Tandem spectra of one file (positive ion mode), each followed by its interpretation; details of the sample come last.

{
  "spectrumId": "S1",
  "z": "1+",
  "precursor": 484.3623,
  "data": {"145.102": [7, "C11H13+"],"147.117": [6, "C11H15+"],"159.115": 9,"199.151": 7,"201.164": [9, "C15H21+"],"213.162": [12, "C16H21+"],"215.181": [6, "C16H23+"],"227.176": 8,"241.197": 7,"255.208": 8,"367.299": 11,"413.303": [100, "C27H41O3+ loss of H9NO3"],"414.308": 31,"431.313": [13, "C27H43O4+ loss of 2 H2O + NH3"]}
}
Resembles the [M+H]+ spectrum of Varanic acid (CC(CCC(O)C(C)C(=O)O)C1CCC2C3C(O)CC4CC(O)CCC4(C)C3CC(O)C12C, m/z 467.3367); the precursor differs by +H3N. That gives C27H50NO6+. Reads as ammonia added, most simply the ammonium adduct of the same compound. The scaffold is a hypothesis. Retention time: 5.2 min.

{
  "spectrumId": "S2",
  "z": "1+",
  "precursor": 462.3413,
  "data": {"147.115": 27,"241.197": 20,"255.207": 24,"264.266": [43, "C18H34N+"],"276.268": 42,"282.277": [34, "C18H36NO+"],"306.276": 36,"353.174": 23,"396.310": [76, "C23H42NO4+ loss of CH6O3"],"397.314": 21,"408.310": [52, "C24H42NO4+ loss of 3 H2O"],"426.319": [100, "C24H44NO5+ loss of 2 H2O"],"427.324": 32,"444.327": [27, "C24H46NO6+ loss of H2O"]}
}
Likely formula C24H47NO7 ([M+H]+, ion C24H48NO7+). Estimated probability 0.91. Retention time: 5.3 min.
Structure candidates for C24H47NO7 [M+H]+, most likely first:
- CCCCCCCCCCCCCC=CC(O)C(CO)NC(C=O)C(O)C(O)C(O)CO (in silico): 0.07
- CCCCCCCC(CCCCCC=CC(O)C(N)CO)C1OC(CO)C(O)C(O)C1O: 0.05
- CCCCCCCCCCCCCC=CC(O)(C(N)CO)C1OC(CO)C(O)C(O)C1O: 0.04
- other: 0.84

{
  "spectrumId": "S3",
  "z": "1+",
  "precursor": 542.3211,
  "data": {"104.108": [24, "C5H14NO+"],"142.939": 11,"146.981": [8, "C2H5NaO4P+"],"163.144": 4,"184.072": 100,"203.182": 4,"337.271": 5,"483.249": [35, "C23H41NaO7P+ loss of C3H9N"],"484.251": 13}
}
The ion is C26H50NNaO7P+. Estimated probability 0.97. Retention time: 5.8 min.

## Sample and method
Source given for the study: animalia
Mass spectrometer: maXis
Preparation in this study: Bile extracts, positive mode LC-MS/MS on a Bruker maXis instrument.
Material: bile
Method: positive mode LC-MS/MS, maXis
Title: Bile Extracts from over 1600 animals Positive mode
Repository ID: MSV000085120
